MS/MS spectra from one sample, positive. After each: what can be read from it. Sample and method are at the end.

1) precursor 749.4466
86.096/5 C5H12N+
105.070/8 C8H9+
120.081/100 C8H10N+
132.081/3
158.117/3
166.086/3
174.128/34 C12H16N+
184.073/4
188.143/29 C13H18N+
202.122/4 C13H16NO+
220.097/4
220.132/2
224.200/3
234.149/3
242.211/8 C14H28NO2+
274.144/9 C16H20NO3+
305.185/30 C17H25N2O3+
333.180/4 C18H25N2O4+
358.276/3
359.232/17 C21H31N2O3+
386.272/4
387.227/11 C22H31N2O4+
389.279/19 C23H37N2O3+
417.279/3
457.342/5 C28H45N2O3+
485.335/7
574.382/5
721.453/23 C41H61N4O7+ (CO lost)
Interpretation: Ion C42H61N4O8+, likely [M+H]+ of C42H60N4O8; structure open. RT 7.1 min.

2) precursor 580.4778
81.070/82 C6H9+
83.086/47 C6H11+
85.065/3
85.101/17 C6H13+
91.864/3
95.085/100 C7H11+
97.101/81 C7H13+
109.101/69 C8H13+
111.117/42 C8H15+
123.117/37 C9H15+
125.132/18 C9H17+
137.133/22 C10H17+
139.148/4 C10H19+
151.148/11 C11H19+
153.163/3
165.165/4
347.368/21
365.377/22
383.387/19 C25H51O2+
Interpretation: Ion C31H66NO8+, likely [M+NH4]+ of C31H62O8; structure open. RT 7.9 min.
Ranked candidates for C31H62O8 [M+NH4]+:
- CC(O)CCCCCCCCCCCCCCCCCCCCC(O)CCOC1OC(CO)C(O)C(O)C1O (in silico) (0.12)
- something else (0.88)

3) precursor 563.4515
81.070/86 C6H9+
83.086/52 C6H11+
85.101/12 C6H13+
95.085/100 C7H11+
97.101/75 C7H13+
109.101/51 C8H13+
111.117/43 C8H15+
111.956/3
123.117/36 C9H15+
125.132/14 C9H17+
137.132/18 C10H17+
147.934/3
151.148/6 C11H19+
347.366/9
365.378/15 C25H49O+
383.385/7
550.735/4
Interpretation: Ion C31H63O8+, likely [M+H]+ of C31H62O8; structure open. RT 8.0 min.
Ranked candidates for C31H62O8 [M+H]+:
- CC(O)CCCCCCCCCCCCCCCCCCCCC(O)CCOC1OC(CO)C(O)C(O)C1O (in silico) (0.12)
- something else (0.88)

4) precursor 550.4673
79.054/3
81.070/90 C6H9+
83.086/56 C6H11+
85.065/3
85.101/12 C6H13+
95.085/100 C7H11+
97.028/3
97.101/80 C7H13+
99.117/3
103.935/2
109.101/61 C8H13+
111.117/48 C8H15+
123.117/37 C9H15+
125.132/17 C9H17+
137.132/21 C10H17+
139.148/9 C10H19+
151.148/11 C11H19+
165.164/6 C12H21+
268.822/2
347.367/16
365.378/27
383.388/23 C25H51O2+
Interpretation: Ion C30H64NO7+, likely [M+NH4]+ of C30H60O7; structure open. RT 8.5 min.

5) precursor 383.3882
79.054/5 C6H7+
80.094/3
81.070/90 C6H9+
83.086/42 C6H11+
85.101/8 C6H13+
91.871/4
95.086/100 C7H11+
97.101/59 C7H13+
109.101/57 C8H13+
111.080/4
111.117/21 C8H15+
123.117/26 C9H15+
125.133/7 C9H17+
137.133/12 C10H17+
151.148/4 C11H19+
219.819/3
278.331/3
344.860/4
365.377/5 C25H49O+ (H2O lost)
Interpretation: Ion formula C25H51O2+; adduct and structure open. RT 8.5 min.

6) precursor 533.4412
79.055/3
81.070/86 C6H9+
83.086/48 C6H11+
85.065/4
85.101/13 C6H13+
95.085/100 C7H11+
97.101/76 C7H13+
109.101/62 C8H13+
111.117/44 C8H15+
123.117/30 C9H15+
125.132/15 C9H17+
137.132/19 C10H17+
139.148/4 C10H19+
151.148/7 C11H19+
347.367/8
365.378/13 C25H49O+
383.388/6 C25H51O2+
Interpretation: Ion C30H61O7+, likely [M+H]+ of C30H60O7; structure open. RT 8.5 min.

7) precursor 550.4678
81.070/77 C6H9+
83.086/48 C6H11+
85.101/14 C6H13+
91.870/4
95.085/100 C7H11+
97.101/79 C7H13+
99.880/4
106.968/4
109.101/53 C8H13+
111.117/37 C8H15+
123.116/34 C9H15+
125.132/18 C9H17+
137.133/23 C10H17+
139.148/5 C10H19+
151.148/8 C11H19+
233.187/6
347.367/16
365.377/21
383.388/18 C25H51O2+
Interpretation: Ion C30H64NO7+, likely [M+NH4]+ of C30H60O7; structure open. Likely class: Fatty Acyls. RT 8.7 min.

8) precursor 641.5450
97.101/2
115.087/100 C5H11N2O+
116.070/11 C5H10NO2+
141.066/3
159.077/3
263.723/2
319.308/3
347.307/6 C22H39N2O+
365.316/26 C22H41N2O2+
366.299/10 C22H40NO3+
383.328/13 C22H43N2O3+
641.543/22 precursor
Interpretation: Ion C37H73N2O6+, likely [M+H]+ of C37H72N2O6; structure open. RT 8.8 min.
Ranked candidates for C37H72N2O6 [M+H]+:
- CC(C)CCCCCCCCCCCC(CC(=O)NC(CCCN)C(=O)O)OC(=O)CC(O)CCCCCCCCCC(C)C (in silico) (0.12)
- CC(C)CCCCCCCCCCCC(O)CC(=O)NC(CCCN)C(=O)OC(CCCCCCCCCC(C)C)CC(=O)O (in silico) (0.04)
- something else (0.84)

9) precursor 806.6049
86.096/14 C5H12N+
100.112/3
125.000/4 C2H6O4P+
130.086/2
144.102/9 C7H14NO2+
162.111/3
184.073/100 C5H15NO4P+
206.161/2
236.149/45
289.215/3
351.415/2
482.383/8
500.393/10
506.347/9
524.357/19
749.567/2
788.601/66
806.599/6 precursor
Interpretation: Formula only (level 4): ion C47H85NO7P+; adduct uncertain. RT 9.1 min.

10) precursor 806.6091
86.096/12 C5H12N+
125.000/7 C2H6O4P+
144.102/14 C7H14NO2+
161.894/3
162.112/5 C7H16NO3+
184.073/100 C5H15NO4P+
203.001/3
236.149/75
289.216/6 C19H29O2+
354.063/2
399.411/3
482.382/9
500.393/11
506.344/10
511.715/3
524.358/24
781.209/3
788.602/100
806.606/7 precursor
Interpretation: Precursor ion composition C47H85NO7P+; no structure assigned. RT 9.1 min.

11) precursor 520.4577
75.924/2
81.070/7 C6H9+
83.086/51 C6H11+
85.101/29 C6H13+
95.114/2
97.101/100 C7H13+
99.117/5 C7H15+
111.117/58 C8H15+
125.132/27 C9H17+
139.148/10 C10H19+
153.164/6 C11H21+
353.378/19 C24H49O+
413.455/3
Interpretation: Ion C29H62NO6+, likely [M+NH4]+ of C29H58O6; structure open. RT 9.2 min.

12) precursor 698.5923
144.102/16 C7H14NO2+
154.987/4
162.113/5 C7H16NO3+
230.244/4
236.149/92 C10H22NO5+
442.352/12 C25H48NO5+
456.369/20 C26H50NO5+
460.362/16 C25H50NO6+
463.201/5
474.377/36 C26H52NO6+
500.574/4
698.591/100 precursor
Interpretation: DGTS 31:0, C41H79NO7, [M+H]+; DGTS or DGTA betaine lipid by its class-specific fragments. RT 9.2 min.

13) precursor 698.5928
144.101/10 C7H14NO2+
162.112/3 C7H16NO3+
236.149/68 C10H22NO5+
271.774/3
442.353/12 C25H48NO5+
456.366/13 C26H50NO5+
460.362/12 C25H50NO6+
474.375/26
498.752/4
698.592/100 precursor
Interpretation: DGTS 31:0, C41H79NO7, [M+H]+; DGTS or DGTA betaine lipid by its class-specific fragments. RT 9.3 min.

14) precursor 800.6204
86.096/14 C5H12N+
91.864/2
125.000/4 C2H6O4P+
140.068/3
184.073/100 C5H15NO4P+
679.524/2
713.570/15
Interpretation: Ion C45H87NO8P+, likely [M+H]+ of C45H86NO8P; structure open. RT 9.4 min.

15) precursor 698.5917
79.013/2
142.116/3
144.102/11 C7H14NO2+
236.149/76 C10H22NO5+
267.966/3
307.308/3
442.352/7 C25H48NO5+
456.367/17 C26H50NO5+
460.361/15 C25H50NO6+
461.116/3
474.376/27
634.026/3
698.593/100 precursor
Interpretation: DGTS or DGTA betaine lipid; DGTS 31:0; C41H79NO7; [M+H]+. RT 9.4 min.

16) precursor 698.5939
127.895/3
144.102/9 C7H14NO2+
145.164/3
148.936/3
162.113/3
236.149/78 C10H22NO5+
442.355/10
456.369/11 C26H50NO5+
460.360/16
474.376/24
521.642/3
592.909/3
623.967/3
698.594/100 precursor
Interpretation: DGTS 31:0, C41H79NO7, [M+H]+; DGTS or DGTA betaine lipid by its class-specific fragments. RT 9.4 min.

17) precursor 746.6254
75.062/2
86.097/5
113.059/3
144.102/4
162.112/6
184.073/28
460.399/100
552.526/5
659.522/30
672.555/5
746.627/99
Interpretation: Not annotated. RT 9.4 min.

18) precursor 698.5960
91.864/3
95.085/5 C7H11+
105.070/3 C8H9+
144.102/15 C7H14NO2+
162.112/5 C7H16NO3+
227.964/4
236.149/74 C10H22NO5+
422.821/4
442.351/9 C25H48NO5+
456.369/14 C26H50NO5+
460.362/14 C25H50NO6+
474.376/34
490.361/4
698.593/100 precursor
Interpretation: DGTS 31:0, C41H79NO7, [M+H]+; DGTS or DGTA betaine lipid by its class-specific fragments. RT 9.5 min.

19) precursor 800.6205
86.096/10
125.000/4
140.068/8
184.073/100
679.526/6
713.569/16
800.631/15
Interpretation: No annotation. RT 9.5 min.

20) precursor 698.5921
78.098/2
83.086/2
144.102/12 C7H14NO2+
162.112/5 C7H16NO3+
236.149/78 C10H22NO5+
243.899/3
442.353/11 C25H48NO5+
456.369/12 C26H50NO5+
460.361/16
474.378/28 C26H52NO6+
698.592/100 precursor
Interpretation: [M+H]+ of DGTS 31:0, C41H79NO7 (rule-based lipid annotation). Only the total of carbons and double bonds is known. RT 9.5 min.

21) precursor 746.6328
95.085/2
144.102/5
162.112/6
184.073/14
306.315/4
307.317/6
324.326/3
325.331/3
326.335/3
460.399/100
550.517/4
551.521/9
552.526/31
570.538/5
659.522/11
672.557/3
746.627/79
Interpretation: No annotation. RT 9.5 min.

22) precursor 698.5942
85.886/3
91.864/4
92.067/3
119.023/3
144.102/14 C7H14NO2+
236.149/84 C10H22NO5+
265.302/3
442.351/12 C25H48NO5+
456.369/15 C26H50NO5+
460.365/13 C25H50NO6+
474.377/34 C26H52NO6+
484.400/4 C28H54NO5+
509.111/3
655.099/3
698.592/100 precursor
Interpretation: [M+H]+ of DGTS 31:0, C41H79NO7 (rule-based lipid annotation). RT 9.6 min.

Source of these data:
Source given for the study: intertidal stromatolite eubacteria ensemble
Acquired on: Q Exactive
Preparation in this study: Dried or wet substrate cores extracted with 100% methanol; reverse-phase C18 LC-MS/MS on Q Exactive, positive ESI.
Sample metadata: setting: Middle of pool; method: C18 reverse phase, positive ESI, Q Exactive; core depth: top; extract: methanol (100%); time: day 2; material: stromatolite substrate core
Project: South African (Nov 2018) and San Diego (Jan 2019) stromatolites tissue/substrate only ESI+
